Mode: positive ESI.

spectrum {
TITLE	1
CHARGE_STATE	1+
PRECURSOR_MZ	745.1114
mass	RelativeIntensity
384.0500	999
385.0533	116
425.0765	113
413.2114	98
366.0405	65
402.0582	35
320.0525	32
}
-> No confident match or formula. Observed at 264 s.

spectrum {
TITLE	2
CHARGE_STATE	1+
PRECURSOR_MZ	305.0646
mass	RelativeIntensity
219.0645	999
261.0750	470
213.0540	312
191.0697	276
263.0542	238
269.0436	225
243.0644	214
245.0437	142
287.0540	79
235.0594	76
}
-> The ion is C15H13O7+. Confidence 1.00. Observed at 219 s.
Peak assignments: 191.0697: C11H11O3+ | 213.0540: C13H9O3+ | 219.0645: C12H11O4+ | 235.0594: C12H11O5+ | 243.0644: C14H11O4+ | 245.0437: C13H9O5+ | 261.0750: C14H13O5+ | 263.0542: C13H11O6+ | 269.0436: C15H9O5+ | 287.0540: C15H11O6+

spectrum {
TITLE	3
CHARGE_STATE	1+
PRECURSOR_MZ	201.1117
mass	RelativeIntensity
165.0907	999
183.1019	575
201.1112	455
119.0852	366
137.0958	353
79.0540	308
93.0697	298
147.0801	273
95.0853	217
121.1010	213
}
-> The ion is C10H17O4+. Confidence 1.00. Observed at 228 s.
Peak assignments: 79.0540: C6H7+ | 93.0697: C7H9+ | 95.0853: C7H11+ | 119.0852: C9H11+ | 121.1010: C9H13+ | 137.0958: C9H13O+ | 147.0801: C10H11O+ | 165.0907: C10H13O2+ | 183.1019: C10H15O3+ | 201.1112: precursor

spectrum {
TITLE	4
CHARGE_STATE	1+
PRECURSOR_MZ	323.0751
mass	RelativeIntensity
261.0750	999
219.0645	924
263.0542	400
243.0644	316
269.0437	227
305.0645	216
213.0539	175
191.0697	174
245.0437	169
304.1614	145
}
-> C15H15O8+; most likely C15H14O8 as [M+H]+. No structure assigned. Confidence 0.96. Observed at 225 s.
Chance of each structure for C15H14O8 [M+H]+: COc1cc(O)c(C(=O)O)c(C2=CC(=O)OC2(C)CC(=O)O)c1 (0.32) | COc1cc(O)c2c(c1)C1(CC(=O)O)OC(=O)CC1(C)OC2=O (0.08) | COc1cc(O)c2c(c1)C(=CC(=O)O)C(C)(CC(=O)O)OC2=O (0.06) | other (0.54)
Peak assignments: 191.0697: C11H11O3+ | 213.0539: C13H9O3+ | 219.0645: C12H11O4+ | 243.0644: C14H11O4+ | 245.0437: C13H9O5+ | 261.0750: C14H13O5+ | 263.0542: C13H11O6+ | 269.0437: C15H9O5+ | 305.0645: C15H13O7+

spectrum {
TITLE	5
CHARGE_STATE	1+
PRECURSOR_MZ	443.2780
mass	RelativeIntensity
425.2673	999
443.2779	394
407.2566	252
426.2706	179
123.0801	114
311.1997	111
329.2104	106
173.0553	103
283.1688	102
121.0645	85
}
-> The ion is C27H39O5+. Confidence 1.00. Observed at 250 s.
Peak assignments: 121.0645: C8H9O+ | 123.0801: C8H11O+ | 283.1688: C19H23O2+ | 311.1997: C21H27O2+ | 329.2104: C21H29O3+ | 407.2566: C27H35O3+ | 425.2673: C27H37O4+ | 443.2779: precursor

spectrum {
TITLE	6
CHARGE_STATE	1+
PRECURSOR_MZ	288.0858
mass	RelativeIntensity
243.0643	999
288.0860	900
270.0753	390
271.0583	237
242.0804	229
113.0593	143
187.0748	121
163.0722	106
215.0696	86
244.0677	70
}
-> C15H14NO5+; most likely C15H13NO5 as [M+H]+. No structure assigned. Confidence 0.74. Observed at 224 s.
Peak assignments: 113.0593: C6H9O2+ | 187.0748: C12H11O2+ | 215.0696: C13H11O3+ | 242.0804: C14H12NO3+ | 243.0643: C14H11O4+ | 270.0753: C15H12NO4+ | 271.0583: C15H11O5+ | 288.0860: precursor

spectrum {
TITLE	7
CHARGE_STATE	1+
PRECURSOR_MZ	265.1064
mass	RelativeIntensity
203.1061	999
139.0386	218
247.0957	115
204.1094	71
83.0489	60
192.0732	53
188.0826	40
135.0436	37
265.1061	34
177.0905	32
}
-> The ion is C14H17O5+. Confidence 1.00. Observed at 252 s.
Peak assignments: 83.0489: C5H7O+ | 139.0386: C7H7O3+ | 203.1061: C13H15O2+ | 247.0957: C14H15O4+ | 265.1061: precursor

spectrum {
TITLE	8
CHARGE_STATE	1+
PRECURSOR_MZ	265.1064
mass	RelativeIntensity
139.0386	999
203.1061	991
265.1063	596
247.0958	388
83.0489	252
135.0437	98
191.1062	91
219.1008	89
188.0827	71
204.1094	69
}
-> C14H17O5+; most likely C14H16O5 as [M+H]+. No structure assigned. Confidence 0.99. Observed at 263 s.
Chance of each structure for C14H16O5 [M+H]+: Infectopyrone, COc1cc(C(C)=CC(C)=CC(=O)O)oc(=O)c1C (0.24) | COc1cc(C(C)C2OC(=O)C=C2C)oc(=O)c1C (0.09) | other (0.67)
Peak assignments: 83.0489: C5H7O+ | 135.0437: C8H7O2+ | 139.0386: C7H7O3+ | 191.1062: C12H15O2+ | 203.1061: C13H15O2+ | 219.1008: C13H15O3+ | 247.0958: C14H15O4+ | 265.1063: precursor

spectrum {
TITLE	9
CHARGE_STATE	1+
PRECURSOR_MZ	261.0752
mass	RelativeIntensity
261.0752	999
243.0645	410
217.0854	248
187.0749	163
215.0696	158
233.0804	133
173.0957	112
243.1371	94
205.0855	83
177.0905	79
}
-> The ion is C14H13O5+. Confidence 0.99. Observed at 257 s.
Peak assignments: 173.0957: C12H13O+ | 177.0905: C11H13O2+ | 187.0749: C12H11O2+ | 205.0855: C12H13O3+ | 215.0696: C13H11O3+ | 217.0854: C13H13O3+ | 233.0804: C13H13O4+ | 243.0645: C14H11O4+ | 261.0752: precursor

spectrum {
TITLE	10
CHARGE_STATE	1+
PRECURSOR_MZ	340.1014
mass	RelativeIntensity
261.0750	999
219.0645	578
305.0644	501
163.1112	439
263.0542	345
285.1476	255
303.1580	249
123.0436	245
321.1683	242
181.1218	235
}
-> C15H18NO8+; most likely C15H14O8 as [M+NH4]+. No structure assigned. Confidence 0.95. Observed at 224 s.
Peak assignments: 123.0436: C7H7O2+ | 163.1112: C11H15O+ | 219.0645: C12H11O4+ | 261.0750: C14H13O5+ | 263.0542: C13H11O6+ | 305.0644: C15H13O7+

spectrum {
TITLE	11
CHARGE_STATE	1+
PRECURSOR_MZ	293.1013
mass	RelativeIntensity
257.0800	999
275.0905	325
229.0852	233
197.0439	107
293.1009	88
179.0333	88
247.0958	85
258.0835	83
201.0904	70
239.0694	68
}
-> Tentative: Altenuene (C15H16O6, [M+H]+), c1(OC)cc(O)c2c(c1)C1=CC(O)C(O)CC1(C)OC2=O, or a close isomer. (Organoheterocyclic compounds > Benzopyrans). Observed at 260 s.
Peak assignments: 179.0333: C9H7O4+ | 201.0904: C13H13O2+ | 229.0852: C14H13O3+ | 239.0694: C15H11O3+ | 247.0958: C14H15O4+ | 257.0800: C15H13O4+ | 275.0905: C15H15O5+ | 293.1009: precursor

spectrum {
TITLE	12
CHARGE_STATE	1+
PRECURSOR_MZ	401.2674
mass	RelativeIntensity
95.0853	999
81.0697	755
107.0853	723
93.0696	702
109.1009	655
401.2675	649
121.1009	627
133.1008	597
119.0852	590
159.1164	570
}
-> The ion is C25H37O4+. Confidence 1.00. Observed at 252 s.
Peak assignments: 81.0697: C6H9+ | 93.0696: C7H9+ | 95.0853: C7H11+ | 107.0853: C8H11+ | 109.1009: C8H13+ | 119.0852: C9H11+ | 121.1009: C9H13+ | 133.1008: C10H13+ | 159.1164: C12H15+ | 401.2675: precursor

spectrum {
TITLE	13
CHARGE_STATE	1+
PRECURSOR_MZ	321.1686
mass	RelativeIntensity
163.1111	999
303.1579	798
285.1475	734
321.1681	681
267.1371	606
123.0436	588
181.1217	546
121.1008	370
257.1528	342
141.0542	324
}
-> The ion is C18H25O5+. Confidence 1.00. Observed at 225 s.
Peak assignments: 121.1008: C9H13+ | 123.0436: C7H7O2+ | 141.0542: C7H9O3+ | 163.1111: C11H15O+ | 181.1217: C11H17O2+ | 257.1528: C17H21O2+ | 267.1371: C18H19O2+ | 285.1475: C18H21O3+ | 303.1579: C18H23O4+ | 321.1681: precursor

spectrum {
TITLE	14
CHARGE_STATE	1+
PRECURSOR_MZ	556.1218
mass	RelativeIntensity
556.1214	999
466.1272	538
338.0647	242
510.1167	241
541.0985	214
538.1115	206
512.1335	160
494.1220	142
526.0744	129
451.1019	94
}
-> The ion is C30H22NO10+. Confidence 0.99. Observed at 258 s.
Peak assignments: 338.0647: C18H12NO6+ | 451.1019: C24H19O9+ | 466.1272: C28H20NO6+ | 494.1220: C29H20NO7+ | 510.1167: C29H20NO8+ | 512.1335: C29H22NO8+ | 526.0744: C28H16NO10+ | 538.1115: C30H20NO9+ | 541.0985: C29H19NO10+• | 556.1214: precursor

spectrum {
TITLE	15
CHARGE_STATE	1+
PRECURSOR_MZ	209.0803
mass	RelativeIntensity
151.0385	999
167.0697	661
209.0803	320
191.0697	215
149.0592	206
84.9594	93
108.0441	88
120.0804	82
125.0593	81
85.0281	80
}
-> The ion is C11H13O4+. Confidence 1.00. Observed at 241 s.
Peak assignments: 85.0281: C4H5O2+ | 125.0593: C7H9O2+ | 149.0592: C9H9O2+ | 151.0385: C8H7O3+ | 167.0697: C9H11O3+ | 191.0697: C11H11O3+ | 209.0803: precursor

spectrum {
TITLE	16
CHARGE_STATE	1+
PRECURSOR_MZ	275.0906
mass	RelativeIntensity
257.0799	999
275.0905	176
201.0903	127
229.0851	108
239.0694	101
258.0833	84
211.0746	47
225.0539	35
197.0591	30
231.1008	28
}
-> The ion is C15H15O5+. Class: Benzopyrans. Confidence 1.00. Observed at 231 s.
Peak assignments: 201.0903: C13H13O2+ | 211.0746: C14H11O2+ | 229.0851: C14H13O3+ | 239.0694: C15H11O3+ | 257.0799: C15H13O4+ | 275.0905: precursor

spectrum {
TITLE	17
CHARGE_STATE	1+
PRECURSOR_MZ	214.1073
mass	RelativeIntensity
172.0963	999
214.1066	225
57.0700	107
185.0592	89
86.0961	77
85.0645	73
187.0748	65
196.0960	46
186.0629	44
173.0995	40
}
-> C10H16NO4+; most likely C10H15NO4 as [M+H]+. No structure assigned. Confidence 0.92. Observed at 221 s.
Peak assignments: 57.0700: C4H9+ | 85.0645: C5H9O+ | 86.0961: C5H12N+ | 172.0963: C8H14NO3+ | 196.0960: C10H14NO3+ | 214.1066: precursor

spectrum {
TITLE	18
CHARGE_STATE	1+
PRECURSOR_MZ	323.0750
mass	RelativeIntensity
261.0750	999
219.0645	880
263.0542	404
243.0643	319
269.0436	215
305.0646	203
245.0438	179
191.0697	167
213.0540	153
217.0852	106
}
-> C15H15O8+; most likely C15H14O8 as [M+H]+. No structure assigned. Confidence 0.99. Observed at 240 s.
Chance of each structure for C15H14O8 [M+H]+: COc1cc(O)c(C(=O)O)c(C2=CC(=O)OC2(C)CC(=O)O)c1 (0.32) | COc1cc(O)c2c(c1)C1(CC(=O)O)OC(=O)CC1(C)OC2=O (0.08) | COc1cc(O)c2c(c1)C(=CC(=O)O)C(C)(CC(=O)O)OC2=O (0.06) | other (0.54)
Peak assignments: 191.0697: C11H11O3+ | 213.0540: C13H9O3+ | 217.0852: C13H13O3+ | 219.0645: C12H11O4+ | 243.0643: C14H11O4+ | 245.0438: C13H9O5+ | 261.0750: C14H13O5+ | 263.0542: C13H11O6+ | 269.0436: C15H9O5+ | 305.0646: C15H13O7+

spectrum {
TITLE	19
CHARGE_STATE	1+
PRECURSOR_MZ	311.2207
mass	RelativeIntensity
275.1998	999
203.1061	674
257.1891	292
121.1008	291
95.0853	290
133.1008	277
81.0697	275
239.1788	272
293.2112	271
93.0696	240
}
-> The ion is C18H31O4+. Confidence 1.00. Observed at 254 s.
Peak assignments: 81.0697: C6H9+ | 93.0696: C7H9+ | 95.0853: C7H11+ | 121.1008: C9H13+ | 133.1008: C10H13+ | 239.1788: C18H23+ | 257.1891: C18H25O+ | 275.1998: C18H27O2+ | 293.2112: C18H29O3+

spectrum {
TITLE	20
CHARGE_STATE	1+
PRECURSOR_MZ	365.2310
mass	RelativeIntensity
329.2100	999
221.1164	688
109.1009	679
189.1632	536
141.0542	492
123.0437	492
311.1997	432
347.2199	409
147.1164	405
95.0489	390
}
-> The ion is C21H33O5+. Confidence 1.00. Observed at 258 s.
Peak assignments: 95.0489: C6H7O+ | 109.1009: C8H13+ | 123.0437: C7H7O2+ | 141.0542: C7H9O3+ | 147.1164: C11H15+ | 189.1632: C14H21+ | 221.1164: C13H17O3+ | 311.1997: C21H27O2+ | 329.2100: C21H29O3+ | 347.2199: C21H31O4+

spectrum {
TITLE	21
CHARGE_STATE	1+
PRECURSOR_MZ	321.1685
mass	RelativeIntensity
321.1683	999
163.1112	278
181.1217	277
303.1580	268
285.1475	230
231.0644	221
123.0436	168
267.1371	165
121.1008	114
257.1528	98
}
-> C18H25O5+; most likely C18H24O5 as [M+H]+. No structure assigned. Confidence 0.96. Observed at 248 s.
Chance of each structure for C18H24O5 [M+H]+: CC12CCC3C(CCC4(O)C(O)C(=O)C=CC34O)C1CCC2=O (0.04) | Tricycloalternarene L, CC(CCC(=O)O)C1=CCC2(C)OC3=C(CC12)C(=O)CCC3O (0.03) | Tricycloalternarene a, CC(CCC(=O)O)C1=CCC2(C)OC3=C(CC12)C(=O)C(O)CC3 (0.03) | other (0.90)
Peak assignments: 121.1008: C9H13+ | 123.0436: C7H7O2+ | 163.1112: C11H15O+ | 181.1217: C11H17O2+ | 257.1528: C17H21O2+ | 267.1371: C18H19O2+ | 285.1475: C18H21O3+ | 303.1580: C18H23O4+ | 321.1683: precursor

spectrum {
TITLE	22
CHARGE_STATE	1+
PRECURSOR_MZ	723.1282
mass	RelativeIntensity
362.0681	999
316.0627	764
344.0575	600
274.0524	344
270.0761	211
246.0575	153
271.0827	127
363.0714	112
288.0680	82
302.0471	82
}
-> Not annotated. Observed at 263 s.

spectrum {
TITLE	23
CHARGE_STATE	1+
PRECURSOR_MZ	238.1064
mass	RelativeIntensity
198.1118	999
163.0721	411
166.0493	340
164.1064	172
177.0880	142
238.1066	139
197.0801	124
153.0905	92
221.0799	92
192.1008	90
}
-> The ion is C12H16NO4+. Confidence 0.98. Observed at 221 s.
Peak assignments: 153.0905: C9H13O2+ | 164.1064: C10H14NO+ | 166.0493: C8H8NO3+ | 192.1008: C11H14NO2+ | 197.0801: C10H13O4+ | 221.0799: C12H13O4+ | 238.1066: precursor

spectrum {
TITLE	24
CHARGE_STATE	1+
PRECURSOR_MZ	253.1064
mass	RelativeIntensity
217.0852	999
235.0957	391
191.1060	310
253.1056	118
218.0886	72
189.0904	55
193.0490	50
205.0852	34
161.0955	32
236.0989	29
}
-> C13H17O5+; most likely C13H16O5 as [M+H]+. No structure assigned. Confidence 0.98. Observed at 243 s.
Peak assignments: 189.0904: C12H13O2+ | 191.1060: C12H15O2+ | 193.0490: C10H9O4+ | 217.0852: C13H13O3+ | 235.0957: C13H15O4+ | 253.1056: precursor

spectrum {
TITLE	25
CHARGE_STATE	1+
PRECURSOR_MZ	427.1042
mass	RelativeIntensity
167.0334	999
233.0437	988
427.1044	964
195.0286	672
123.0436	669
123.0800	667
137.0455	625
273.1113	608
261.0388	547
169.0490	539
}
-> The ion is C19H23O9S+. Confidence 0.99. Observed at 218 s.
Peak assignments: 123.0436: C7H7O2+ | 123.0800: C8H11O+ | 167.0334: C8H7O4+ | 169.0490: C8H9O4+ | 195.0286: C9H7O5+ | 233.0437: C12H9O5+ | 261.0388: C13H9O6+ | 273.1113: C16H17O4+ | 427.1044: precursor

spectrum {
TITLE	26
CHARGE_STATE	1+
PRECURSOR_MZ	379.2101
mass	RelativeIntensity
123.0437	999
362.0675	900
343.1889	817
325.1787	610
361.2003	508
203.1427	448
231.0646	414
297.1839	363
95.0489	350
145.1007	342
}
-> C21H31O6+; most likely C21H30O6 as [M+H]+. No structure assigned. Confidence 0.92. Observed at 227 s.
Peak assignments: 95.0489: C6H7O+ | 123.0437: C7H7O2+ | 145.1007: C11H13+ | 203.1427: C14H19O+ | 297.1839: C20H25O2+ | 325.1787: C21H25O3+ | 343.1889: C21H27O4+ | 361.2003: C21H29O5+

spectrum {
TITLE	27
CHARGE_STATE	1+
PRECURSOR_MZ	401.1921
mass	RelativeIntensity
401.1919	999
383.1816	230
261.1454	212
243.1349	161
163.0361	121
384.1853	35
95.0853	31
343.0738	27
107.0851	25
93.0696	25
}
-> C21H30NaO6+; most likely C21H30O6 as [M+Na]+. No structure assigned. Confidence 0.97. Observed at 259 s.
Peak assignments: 93.0696: C7H9+ | 95.0853: C7H11+ | 107.0851: C8H11+ | 163.0361: C7H8NaO3+ | 243.1349: C14H20NaO2+ | 261.1454: C14H22NaO3+ | 383.1816: C21H28NaO5+ | 401.1919: precursor

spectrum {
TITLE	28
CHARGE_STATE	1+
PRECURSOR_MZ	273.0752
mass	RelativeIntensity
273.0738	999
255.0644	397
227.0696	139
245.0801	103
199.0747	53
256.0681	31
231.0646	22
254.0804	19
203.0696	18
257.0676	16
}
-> The ion is C15H13O5+. Confidence 1.00. Observed at 255 s.
Peak assignments: 199.0747: C13H11O2+ | 203.0696: C12H11O3+ | 227.0696: C14H11O3+ | 231.0646: C13H11O4+ | 245.0801: C14H13O4+ | 255.0644: C15H11O4+ | 273.0738: precursor

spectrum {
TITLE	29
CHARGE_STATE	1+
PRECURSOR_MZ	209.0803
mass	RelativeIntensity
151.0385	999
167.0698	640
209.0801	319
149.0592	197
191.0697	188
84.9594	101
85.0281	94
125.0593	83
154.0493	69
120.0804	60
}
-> The ion is C11H13O4+. Confidence 1.00. Observed at 253 s.
Peak assignments: 85.0281: C4H5O2+ | 125.0593: C7H9O2+ | 149.0592: C9H9O2+ | 151.0385: C8H7O3+ | 167.0698: C9H11O3+ | 191.0697: C11H11O3+ | 209.0801: precursor

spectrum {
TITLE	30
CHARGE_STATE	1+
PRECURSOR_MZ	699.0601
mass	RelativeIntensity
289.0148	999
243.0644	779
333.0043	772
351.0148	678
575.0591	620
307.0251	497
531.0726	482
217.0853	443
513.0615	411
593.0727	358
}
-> No confident match or formula. Observed at 217 s.

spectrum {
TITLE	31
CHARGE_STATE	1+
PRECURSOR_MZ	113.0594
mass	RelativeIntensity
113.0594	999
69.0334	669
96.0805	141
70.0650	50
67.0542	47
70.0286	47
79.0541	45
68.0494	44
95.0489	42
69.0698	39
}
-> The ion is C6H9O2+. Confidence 1.00. Observed at 220 s.
Chance of each structure for C6H10O3 [M+H-H2O]+: (Hydroxyethyl)methacrylate, C=C(C)C(=O)OCCO (0.39) | other (0.61)
Peak assignments: 67.0542: C5H7+ | 69.0334: C4H5O+ | 69.0698: C5H9+ | 95.0489: C6H7O+ | 113.0594: precursor

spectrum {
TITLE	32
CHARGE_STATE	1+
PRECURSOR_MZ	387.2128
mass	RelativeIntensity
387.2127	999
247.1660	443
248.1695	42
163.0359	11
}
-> C21H32NaO5+; most likely C21H32O5 as [M+Na]+. No structure assigned. Confidence 0.98. Observed at 237 s.
Chance of each structure for C21H32O5 [M+Na]+: Talarolutin B, CC1CC(=O)C2=C(O1)OC1(C)CCC3C(C)(C)C(O)CC(O)C3(C)C1C2 (0.22) | Tricycloalternarene 6a, CC(CCC(O)C(C)(C)O)C1=CCC2(C)OC3=C(CC12)C(=O)CCC3O (0.11) | Tricycloalternarene E, CC(CO)CCCC(C)C1=CCC2(C)OC3=C(CC12O)C(=O)C(O)CC3 (0.11) | Tricycloalternarene 6b, CC(CCC(O)C(C)(C)O)C1=CCC2(C)OC3=C(CC12)C(=O)C(O)CC3 (0.08) | other (0.48)
Peak assignments: 247.1660: C14H24NaO2+ | 387.2127: precursor

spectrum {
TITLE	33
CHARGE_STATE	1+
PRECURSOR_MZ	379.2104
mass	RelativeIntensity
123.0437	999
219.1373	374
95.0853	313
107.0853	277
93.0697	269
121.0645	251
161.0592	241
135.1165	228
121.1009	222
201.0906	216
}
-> C21H31O6+; most likely C21H30O6 as [M+H]+. No structure assigned. Confidence 0.88. Observed at 255 s.
Peak assignments: 93.0697: C7H9+ | 95.0853: C7H11+ | 107.0853: C8H11+ | 121.0645: C8H9O+ | 121.1009: C9H13+ | 123.0437: C7H7O2+ | 135.1165: C10H15+ | 161.0592: C10H9O2+ | 201.0906: C13H13O2+ | 219.1373: C14H19O2+

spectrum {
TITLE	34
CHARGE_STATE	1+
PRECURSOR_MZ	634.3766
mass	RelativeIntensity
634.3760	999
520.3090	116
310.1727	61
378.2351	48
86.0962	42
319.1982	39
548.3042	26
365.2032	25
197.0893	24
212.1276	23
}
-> C30H53N5NaO8+; most likely C30H53N5O8 as [M+Na]+. No structure assigned. Class: Peptidomimetics. Confidence 0.98. Observed at 265 s.
Peak assignments: 86.0962: C5H12N+ | 197.0893: C7H14N2NaO3+ | 212.1276: C11H18NO3+ | 310.1727: C13H25N3NaO4+ | 319.1982: C16H28N2NaO3+ | 378.2351: C18H33N3NaO4+ | 520.3090: C24H43N5NaO6+ | 548.3042: C25H43N5NaO7+ | 634.3760: precursor

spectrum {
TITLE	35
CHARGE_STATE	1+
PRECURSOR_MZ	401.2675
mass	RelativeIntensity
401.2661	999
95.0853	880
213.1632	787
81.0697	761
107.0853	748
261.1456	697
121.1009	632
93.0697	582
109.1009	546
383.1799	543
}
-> Level 3: related to the [M+H]+ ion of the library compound, COC(=O)C1(C)CCC2(C)CCC3(C)C(=C2C1)CC(=O)C1C2(C)CCC(O)C(C)(C)C2CCC13C, with -C6H12 (-84.0939 Da). Formula C25H36O4, [M+H]+. The formula is firmer than the structure. Observed at 266 s.
Peak assignments: 81.0697: C6H9+ | 93.0697: C7H9+ | 95.0853: C7H11+ | 107.0853: C8H11+ | 109.1009: C8H13+ | 121.1009: C9H13+ | 213.1632: C16H21+ | 401.2661: precursor

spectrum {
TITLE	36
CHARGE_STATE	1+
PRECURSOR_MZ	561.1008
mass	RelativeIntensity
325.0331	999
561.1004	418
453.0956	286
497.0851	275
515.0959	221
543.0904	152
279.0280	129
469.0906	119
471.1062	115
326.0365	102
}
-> C29H21O12+; most likely C29H20O12 as [M+H]+. No structure assigned. Confidence 0.98. Observed at 252 s.
Chance of each structure for C29H20O12 [M+H]+: Verrulactone E, COc1cc(O)c2c(c1)C1=CC(=O)C3(O)c4c(OC)cc(O)c5c(=O)oc6cc(O)c(O)c(c6c45)C3C1(C)OC2=O (0.16) | Alternarlactone B, COc1cc(O)c2c(c1)C1=CC(=O)C3(O)Oc4c(O)cc5oc(=O)c6c(O)cc(OC)cc6c5c4C3C1(C)OC2=O (0.16) | other (0.68)
Peak assignments: 325.0331: C17H9O7+ | 453.0956: C27H17O7+ | 469.0906: C27H17O8+ | 471.1062: C27H19O8+ | 497.0851: C28H17O9+ | 515.0959: C28H19O10+ | 543.0904: C29H19O11+ | 561.1004: precursor

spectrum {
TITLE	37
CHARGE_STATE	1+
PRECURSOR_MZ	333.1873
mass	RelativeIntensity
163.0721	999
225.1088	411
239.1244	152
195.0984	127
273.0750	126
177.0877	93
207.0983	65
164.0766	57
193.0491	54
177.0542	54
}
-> C12H25N6O5+; most likely C12H24N6O5 as [M+H]+. No structure assigned. Confidence 0.95. Observed at 217 s.
Chance of each structure for C12H24N6O5 [M+H]+: COCN(COC)c1nc(NCO)nc(N(COC)COC)n1 (0.47) | COCNc1nc(N(CO)COC)nc(N(COC)COC)n1 (0.30) | other (0.23)
Peak assignments: 163.0721: C6H7N6+ | 177.0877: C7H9N6+ | 239.1244: C9H15N6O2+

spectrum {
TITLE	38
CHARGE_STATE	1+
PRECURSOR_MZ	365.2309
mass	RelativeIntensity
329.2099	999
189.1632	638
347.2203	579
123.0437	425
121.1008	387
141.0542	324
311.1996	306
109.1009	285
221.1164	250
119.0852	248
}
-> The ion is C21H33O5+. Confidence 1.00. Observed at 237 s.
Peak assignments: 109.1009: C8H13+ | 119.0852: C9H11+ | 121.1008: C9H13+ | 123.0437: C7H7O2+ | 141.0542: C7H9O3+ | 189.1632: C14H21+ | 221.1164: C13H17O3+ | 311.1996: C21H27O2+ | 329.2099: C21H29O3+ | 347.2203: C21H31O4+

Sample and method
Sample origin: Alternaria
Acquired on: Q Exactive
Method: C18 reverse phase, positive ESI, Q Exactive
Time: 3 weeks
Material: fungal culture extract
Extract: ethyl acetate
Study: Chemical and Genetic Fungal Diversity
